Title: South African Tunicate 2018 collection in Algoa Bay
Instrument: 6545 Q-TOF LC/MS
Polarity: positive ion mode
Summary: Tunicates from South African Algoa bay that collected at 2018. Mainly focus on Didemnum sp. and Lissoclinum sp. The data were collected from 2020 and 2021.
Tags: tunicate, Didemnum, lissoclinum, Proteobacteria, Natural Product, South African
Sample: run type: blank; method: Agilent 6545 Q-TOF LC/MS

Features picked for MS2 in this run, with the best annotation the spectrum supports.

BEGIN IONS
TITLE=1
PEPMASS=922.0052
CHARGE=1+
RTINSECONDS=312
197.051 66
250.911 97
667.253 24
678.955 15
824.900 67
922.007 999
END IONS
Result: No confident match or formula.

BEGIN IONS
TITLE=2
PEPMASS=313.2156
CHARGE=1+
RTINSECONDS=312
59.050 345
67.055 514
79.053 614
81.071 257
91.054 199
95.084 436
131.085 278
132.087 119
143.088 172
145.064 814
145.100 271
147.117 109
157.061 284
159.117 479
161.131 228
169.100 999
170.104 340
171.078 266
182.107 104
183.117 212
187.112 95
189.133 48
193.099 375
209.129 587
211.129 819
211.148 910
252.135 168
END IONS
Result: The ion is C21H29O2+. Estimated probability 0.96.

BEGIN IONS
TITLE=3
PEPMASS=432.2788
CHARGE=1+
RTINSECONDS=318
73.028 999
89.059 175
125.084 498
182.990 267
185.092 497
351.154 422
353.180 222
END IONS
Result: No annotation.

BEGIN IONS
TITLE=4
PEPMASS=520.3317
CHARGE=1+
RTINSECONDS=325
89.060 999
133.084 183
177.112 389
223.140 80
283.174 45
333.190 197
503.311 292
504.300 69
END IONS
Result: undecaethylene glycol, OCCOCCOCCOCCOCCOCCOCCOCCOCCOCCOCCO or a close isomer (C22H46O12, [M+NH4]+). Class: Organooxygen compounds. Estimated probability 0.92.
Structure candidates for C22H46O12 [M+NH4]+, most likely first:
0.46 undecaethylene glycol, OCCOCCOCCOCCOCCOCCOCCOCCOCCOCCOCCO
0.54 none of these

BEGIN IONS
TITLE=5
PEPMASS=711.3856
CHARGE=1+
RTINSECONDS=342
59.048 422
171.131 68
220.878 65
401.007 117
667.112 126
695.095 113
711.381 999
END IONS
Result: No annotation.

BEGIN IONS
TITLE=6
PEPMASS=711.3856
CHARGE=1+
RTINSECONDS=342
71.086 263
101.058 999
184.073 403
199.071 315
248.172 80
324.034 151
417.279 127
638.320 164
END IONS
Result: No annotation.

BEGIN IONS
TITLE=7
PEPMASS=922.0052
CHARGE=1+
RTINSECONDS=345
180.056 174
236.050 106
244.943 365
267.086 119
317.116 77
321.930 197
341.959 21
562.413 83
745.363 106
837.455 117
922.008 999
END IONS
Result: No annotation.

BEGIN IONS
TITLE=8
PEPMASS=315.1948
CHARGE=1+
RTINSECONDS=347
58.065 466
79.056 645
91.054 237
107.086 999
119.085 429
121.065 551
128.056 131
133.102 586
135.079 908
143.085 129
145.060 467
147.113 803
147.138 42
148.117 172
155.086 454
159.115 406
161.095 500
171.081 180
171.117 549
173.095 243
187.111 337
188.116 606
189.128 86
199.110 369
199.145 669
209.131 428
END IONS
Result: The ion is C20H27O3+. Estimated probability 0.90.

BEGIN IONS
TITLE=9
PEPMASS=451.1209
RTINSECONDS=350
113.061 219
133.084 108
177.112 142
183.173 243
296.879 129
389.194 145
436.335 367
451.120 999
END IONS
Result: Unknown.

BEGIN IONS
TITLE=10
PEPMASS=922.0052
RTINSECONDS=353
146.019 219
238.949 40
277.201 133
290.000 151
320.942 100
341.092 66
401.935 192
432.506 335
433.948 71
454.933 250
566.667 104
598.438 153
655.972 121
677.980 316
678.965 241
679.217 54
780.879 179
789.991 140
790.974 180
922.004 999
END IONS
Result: No annotation.

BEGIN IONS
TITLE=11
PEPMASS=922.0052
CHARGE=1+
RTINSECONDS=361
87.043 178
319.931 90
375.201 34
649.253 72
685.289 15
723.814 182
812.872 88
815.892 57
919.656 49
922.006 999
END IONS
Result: Not annotated.

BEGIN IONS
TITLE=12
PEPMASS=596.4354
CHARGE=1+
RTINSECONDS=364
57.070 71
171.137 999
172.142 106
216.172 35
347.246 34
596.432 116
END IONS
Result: Ion C30H62NO10+, likely [M+NH4]+ of C30H58O10; structure open. Estimated probability 0.92.
Structure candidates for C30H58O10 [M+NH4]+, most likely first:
0.31 CCCCC(CC)C(=O)OCCOCCOCCOCCOCCOCCOCCOC(=O)C(CC)CCCC
0.69 none of these

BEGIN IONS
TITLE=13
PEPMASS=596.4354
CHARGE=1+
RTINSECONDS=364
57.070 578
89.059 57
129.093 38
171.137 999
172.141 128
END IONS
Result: Ion C30H62NO10+, likely [M+NH4]+ of C30H58O10; structure open. Estimated probability 0.95.
Structure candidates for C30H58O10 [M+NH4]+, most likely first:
0.31 CCCCC(CC)C(=O)OCCOCCOCCOCCOCCOCCOCCOC(=O)C(CC)CCCC
0.69 none of these

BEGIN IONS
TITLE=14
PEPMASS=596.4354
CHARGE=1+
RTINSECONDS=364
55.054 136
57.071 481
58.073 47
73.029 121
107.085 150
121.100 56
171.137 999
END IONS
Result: Ion C30H62NO10+, likely [M+NH4]+ of C30H58O10; structure open. Estimated probability 0.92.
Structure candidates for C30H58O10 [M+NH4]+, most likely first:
0.31 CCCCC(CC)C(=O)OCCOCCOCCOCCOCCOCCOCCOC(=O)C(CC)CCCC
0.69 none of these

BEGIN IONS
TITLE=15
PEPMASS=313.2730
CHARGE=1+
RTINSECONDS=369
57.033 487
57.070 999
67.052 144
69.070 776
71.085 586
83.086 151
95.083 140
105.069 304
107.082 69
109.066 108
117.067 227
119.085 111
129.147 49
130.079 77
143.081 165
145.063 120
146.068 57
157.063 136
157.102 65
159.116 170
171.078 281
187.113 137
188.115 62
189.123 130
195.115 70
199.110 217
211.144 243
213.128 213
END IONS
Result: The ion is C19H37O3+. Estimated probability 0.99.

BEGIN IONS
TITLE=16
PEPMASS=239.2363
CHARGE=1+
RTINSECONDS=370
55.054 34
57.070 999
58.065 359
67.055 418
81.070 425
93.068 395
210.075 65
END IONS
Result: The ion is C16H31O+. Estimated probability 1.00.

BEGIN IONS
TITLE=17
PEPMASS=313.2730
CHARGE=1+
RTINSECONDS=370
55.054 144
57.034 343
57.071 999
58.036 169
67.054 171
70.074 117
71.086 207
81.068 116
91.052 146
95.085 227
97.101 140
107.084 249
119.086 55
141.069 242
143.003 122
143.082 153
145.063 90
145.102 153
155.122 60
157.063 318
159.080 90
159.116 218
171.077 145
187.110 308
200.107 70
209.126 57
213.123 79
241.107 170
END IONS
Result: The ion is C19H37O3+. Estimated probability 0.98.

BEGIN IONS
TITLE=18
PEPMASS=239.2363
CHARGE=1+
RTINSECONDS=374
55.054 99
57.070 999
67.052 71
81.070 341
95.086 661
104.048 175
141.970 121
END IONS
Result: The ion is C16H31O+. Estimated probability 1.00.

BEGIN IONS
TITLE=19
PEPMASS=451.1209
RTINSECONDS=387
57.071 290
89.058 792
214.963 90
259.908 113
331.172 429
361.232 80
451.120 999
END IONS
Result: No annotation.

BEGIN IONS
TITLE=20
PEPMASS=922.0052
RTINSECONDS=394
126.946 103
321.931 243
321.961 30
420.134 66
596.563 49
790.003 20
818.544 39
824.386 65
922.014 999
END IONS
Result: No confident match or formula.
